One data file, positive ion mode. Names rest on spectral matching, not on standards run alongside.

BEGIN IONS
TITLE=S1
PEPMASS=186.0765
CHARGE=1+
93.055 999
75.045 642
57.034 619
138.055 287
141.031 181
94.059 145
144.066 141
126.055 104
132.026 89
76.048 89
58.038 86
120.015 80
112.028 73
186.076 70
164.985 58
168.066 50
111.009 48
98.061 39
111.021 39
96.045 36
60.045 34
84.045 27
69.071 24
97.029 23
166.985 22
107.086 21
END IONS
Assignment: Best ion formula, uncertain: C8H12NO4+. Retention time: 0.3 min.
Peaks:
57.034 = C3H5O+ (loss of C5H7NO3)
75.045 = C3H7O2+ (loss of C5H5NO2)
93.055 = C3H9O3+ (loss of C5H3NO)
126.055 = C6H8NO2+ (loss of C2H4O2)
138.055 = C7H8NO2+ (loss of CH4O2)
144.066 = C6H10NO3+ (loss of C2H2O)
168.066 = C8H10NO3+ (loss of H2O)
186.076 = C8H12NO4+ (precursor)

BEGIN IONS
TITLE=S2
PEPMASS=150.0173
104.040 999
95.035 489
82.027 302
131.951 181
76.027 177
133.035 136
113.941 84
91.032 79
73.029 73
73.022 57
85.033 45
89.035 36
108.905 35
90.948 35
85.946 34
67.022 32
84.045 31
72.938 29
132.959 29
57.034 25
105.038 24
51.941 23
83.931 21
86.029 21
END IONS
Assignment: Not annotated. Retention time: 0.2 min.

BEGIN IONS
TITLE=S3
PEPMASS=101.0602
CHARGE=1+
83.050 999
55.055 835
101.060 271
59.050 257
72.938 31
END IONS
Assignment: Composition C5H9O2+; not identified further. Retention time: 0.3 min.
Peaks:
55.055 = C4H7+ (loss of CH2O2)
59.050 = C3H7O+ (loss of C2H2O)
83.050 = C5H7O+ (loss of H2O)
101.060 = C5H9O2+ (precursor)

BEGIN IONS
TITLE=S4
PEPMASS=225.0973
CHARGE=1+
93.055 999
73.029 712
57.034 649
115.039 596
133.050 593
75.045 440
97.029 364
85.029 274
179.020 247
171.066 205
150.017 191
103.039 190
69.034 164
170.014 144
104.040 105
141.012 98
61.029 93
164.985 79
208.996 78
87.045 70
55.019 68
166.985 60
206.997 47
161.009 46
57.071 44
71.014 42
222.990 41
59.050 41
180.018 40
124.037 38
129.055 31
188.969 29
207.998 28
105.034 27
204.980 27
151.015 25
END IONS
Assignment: Ion C8H17O7+, likely [M+H]+ of C8H16O7; structure open. Likely class: Glycerolipids. Retention time: 0.2 min.
Ranked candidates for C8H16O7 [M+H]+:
2-(2,3-dihydroxypropoxy)-5-(hydroxymethyl)oxolane-3,4-diol, OCC(O)COC1OC(CO)C(O)C1O 20%
2-(2,3-dihydroxypropoxy)oxane-3,4,5-triol, OCC(O)COC1OCC(O)C(O)C1O 10%
2-(1,3-dihydroxypropan-2-yloxy)oxane-3,4,5-triol, OCC(CO)OC1OCC(O)C(O)C1O 5%
something else 65%
Peaks:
55.019 = C3H3O+ (loss of C5H14O6)
57.034 = C3H5O+ (loss of C5H12O6)
57.071 = C4H9+ (loss of C4H8O7)
59.050 = C3H7O+ (loss of C5H10O6)
61.029 = C2H5O2+ (loss of C6H12O5)
69.034 = C4H5O+ (loss of C4H12O6)
71.014 = C3H3O2+ (loss of C5H14O5)
73.029 = C3H5O2+ (loss of C5H12O5)
75.045 = C3H7O2+ (loss of C5H10O5)
85.029 = C4H5O2+ (loss of C4H12O5)
87.045 = C4H7O2+ (loss of C4H10O5)
93.055 = C3H9O3+ (loss of C5H8O4)
97.029 = C5H5O2+ (loss of C3H12O5)
103.039 = C4H7O3+ (loss of C4H10O4)
115.039 = C5H7O3+ (loss of C3H10O4)
133.050 = C5H9O4+ (loss of C3H8O3)
171.066 = C8H11O4+ (loss of 3 H2O)

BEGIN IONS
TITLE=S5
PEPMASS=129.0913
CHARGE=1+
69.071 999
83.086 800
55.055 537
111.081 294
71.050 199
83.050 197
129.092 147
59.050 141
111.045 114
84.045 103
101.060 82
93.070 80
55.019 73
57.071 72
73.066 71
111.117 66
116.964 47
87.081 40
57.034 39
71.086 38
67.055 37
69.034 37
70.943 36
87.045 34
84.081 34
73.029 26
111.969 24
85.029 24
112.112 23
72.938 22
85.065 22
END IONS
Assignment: Ion C7H13O2+, likely [M+H]+ of C7H12O2; structure open. Retention time: 0.6 min.
Peaks:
55.019 = C3H3O+ (loss of C4H10O)
55.055 = C4H7+ (loss of C3H6O2)
57.071 = C4H9+ (loss of C3H4O2)
59.050 = C3H7O+ (loss of C4H6O)
69.071 = C5H9+ (loss of C2H4O2)
71.050 = C4H7O+ (loss of C3H6O)
73.066 = C4H9O+ (loss of C3H4O)
83.050 = C5H7O+ (loss of C2H6O)
83.086 = C6H11+ (loss of CH2O2)
93.070 = C7H9+ (loss of 2 H2O)
101.060 = C5H9O2+ (loss of C2H4)
111.081 = C7H11O+ (loss of H2O)
129.092 = C7H13O2+ (precursor)

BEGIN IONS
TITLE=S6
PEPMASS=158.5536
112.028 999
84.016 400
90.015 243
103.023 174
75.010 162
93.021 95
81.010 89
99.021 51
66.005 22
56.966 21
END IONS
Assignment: Unassigned. Retention time: 0.2 min.

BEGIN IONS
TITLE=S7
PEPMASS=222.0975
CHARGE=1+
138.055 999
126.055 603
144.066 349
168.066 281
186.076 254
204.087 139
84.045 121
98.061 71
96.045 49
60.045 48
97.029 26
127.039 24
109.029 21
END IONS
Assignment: C8H15NO6, seen as [M+H]+. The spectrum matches N-acetylglucosamine, CC(=O)NC1C(O)OC(CO)C(O)C1O (MSI level 2). Ambiguous: N-Acetyl-D-Mannosamine (CC(O)=NC(C=O)C(O)C(O)C(O)CO) fits too. Belongs to Organic oxygen compounds > Organooxygen compounds. Retention time: 0.1 min.
Peaks:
60.045 = C2H6NO+ (loss of C6H10O5)
84.045 = C4H6NO+ (loss of C4H10O5)
96.045 = C5H6NO+ (loss of C3H10O5)
97.029 = C5H5O2+ (loss of C3H11NO4)
98.061 = C5H8NO+ (loss of C3H8O5)
109.029 = C6H5O2+ (loss of C2H11NO4)
126.055 = C6H8NO2+ (loss of C2H8O4)
127.039 = C6H7O3+ (loss of C2H9NO3)
138.055 = C7H8NO2+ (loss of CH8O4)
144.066 = C6H10NO3+ (loss of C2H6O3)
168.066 = C8H10NO3+ (loss of 3 H2O)
186.076 = C8H12NO4+ (loss of 2 H2O)
204.087 = C8H14NO5+ (loss of H2O)

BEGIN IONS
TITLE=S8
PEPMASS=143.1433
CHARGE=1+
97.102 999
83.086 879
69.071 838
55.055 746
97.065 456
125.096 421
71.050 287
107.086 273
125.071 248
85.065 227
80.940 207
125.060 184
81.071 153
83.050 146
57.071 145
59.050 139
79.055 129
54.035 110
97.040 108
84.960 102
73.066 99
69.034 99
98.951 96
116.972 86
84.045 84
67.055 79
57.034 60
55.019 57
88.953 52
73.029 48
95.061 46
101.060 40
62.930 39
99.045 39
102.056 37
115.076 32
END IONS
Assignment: Ion C9H19O+, likely [M+H]+ of C9H18O; structure open. Retention time: 0.5 min.
Peaks:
55.055 = C4H7+ (loss of C5H12O)
57.034 = C3H5O+ (loss of C6H14)
57.071 = C4H9+ (loss of C5H10O)
59.050 = C3H7O+ (loss of C6H12)
67.055 = C5H7+ (loss of C4H12O)
69.071 = C5H9+ (loss of C4H10O)
71.050 = C4H7O+ (loss of C5H12)
73.066 = C4H9O+ (loss of C5H10)
81.071 = C6H9+ (loss of C3H10O)
83.086 = C6H11+ (loss of C3H8O)
85.065 = C5H9O+ (loss of C4H10)
97.102 = C7H13+ (loss of C2H6O)

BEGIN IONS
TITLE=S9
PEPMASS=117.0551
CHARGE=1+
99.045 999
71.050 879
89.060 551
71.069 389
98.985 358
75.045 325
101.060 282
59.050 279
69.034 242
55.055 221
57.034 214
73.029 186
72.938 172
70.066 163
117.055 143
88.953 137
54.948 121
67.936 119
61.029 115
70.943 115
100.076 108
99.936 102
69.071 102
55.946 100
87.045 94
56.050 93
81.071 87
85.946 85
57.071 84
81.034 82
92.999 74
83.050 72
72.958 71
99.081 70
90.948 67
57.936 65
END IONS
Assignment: Formula C5H8O3 ([M+H]+), rings plus double bonds: 2. No structure assigned. Retention time: 0.4 min.
Peaks:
55.055 = C4H7+ (loss of CH2O3)
57.034 = C3H5O+ (loss of C2H4O2)
59.050 = C3H7O+ (loss of C2H2O2)
61.029 = C2H5O2+ (loss of C3H4O)
69.034 = C4H5O+ (loss of CH4O2)
71.050 = C4H7O+ (loss of CH2O2)
73.029 = C3H5O2+ (loss of C2H4O)
75.045 = C3H7O2+ (loss of C2H2O)
81.034 = C5H5O+ (loss of 2 H2O)
87.045 = C4H7O2+ (loss of CH2O)
89.060 = C4H9O2+ (loss of CO)
99.045 = C5H7O2+ (loss of H2O)
117.055 = C5H9O3+ (precursor)

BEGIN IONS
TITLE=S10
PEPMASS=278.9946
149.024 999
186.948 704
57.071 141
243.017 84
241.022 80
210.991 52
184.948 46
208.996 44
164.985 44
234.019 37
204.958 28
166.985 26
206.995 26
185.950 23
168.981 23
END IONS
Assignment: Unassigned. Retention time: 0.3 min.

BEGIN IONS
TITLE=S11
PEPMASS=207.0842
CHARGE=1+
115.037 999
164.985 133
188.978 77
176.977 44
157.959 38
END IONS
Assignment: Composition C6H16NaO6+; not identified further. Likely class: Organooxygen compounds. Retention time: 0.2 min.
Peaks:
115.037 = C3H8NaO3+ (loss of C3H8O3)

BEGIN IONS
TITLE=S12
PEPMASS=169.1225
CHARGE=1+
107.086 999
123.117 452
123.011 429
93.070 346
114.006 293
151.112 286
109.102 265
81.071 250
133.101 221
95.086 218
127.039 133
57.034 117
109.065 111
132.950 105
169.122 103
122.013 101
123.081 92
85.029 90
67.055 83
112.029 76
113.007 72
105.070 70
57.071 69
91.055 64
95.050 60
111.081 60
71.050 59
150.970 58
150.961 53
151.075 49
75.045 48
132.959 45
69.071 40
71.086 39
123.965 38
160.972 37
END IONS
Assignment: Ion C10H17O2+, likely [M+H]+ of C10H16O2; structure open. Retention time: 0.3 min.
Peaks:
57.034 = C3H5O+ (loss of C7H12O)
57.071 = C4H9+ (loss of C6H8O2)
67.055 = C5H7+ (loss of C5H10O2)
69.071 = C5H9+ (loss of C5H8O2)
71.050 = C4H7O+ (loss of C6H10O)
75.045 = C3H7O2+ (loss of C7H10)
81.071 = C6H9+ (loss of C4H8O2)
85.029 = C4H5O2+ (loss of C6H12)
91.055 = C7H7+ (loss of C3H10O2)
93.070 = C7H9+ (loss of C3H8O2)
95.050 = C6H7O+ (loss of C4H10O)
95.086 = C7H11+ (loss of C3H6O2)
105.070 = C8H9+ (loss of C2H8O2)
107.086 = C8H11+ (loss of C2H6O2)
109.065 = C7H9O+ (loss of C3H8O)
109.102 = C8H13+ (loss of C2H4O2)
111.081 = C7H11O+ (loss of C3H6O)
123.081 = C8H11O+ (loss of C2H6O)
123.117 = C9H15+ (loss of CH2O2)
133.101 = C10H13+ (loss of 2 H2O)
151.112 = C10H15O+ (loss of H2O)
169.122 = C10H17O2+ (precursor)

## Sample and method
Organism: Mus musculus
Instrument: Q-Exactive
Study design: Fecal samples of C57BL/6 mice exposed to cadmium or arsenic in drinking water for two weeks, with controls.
Run details: strain: C57BL/6; medium: drinking water; material: feces; time: 2 weeks exposure; method: nanoLC Q-Exactive positive DDA
Project: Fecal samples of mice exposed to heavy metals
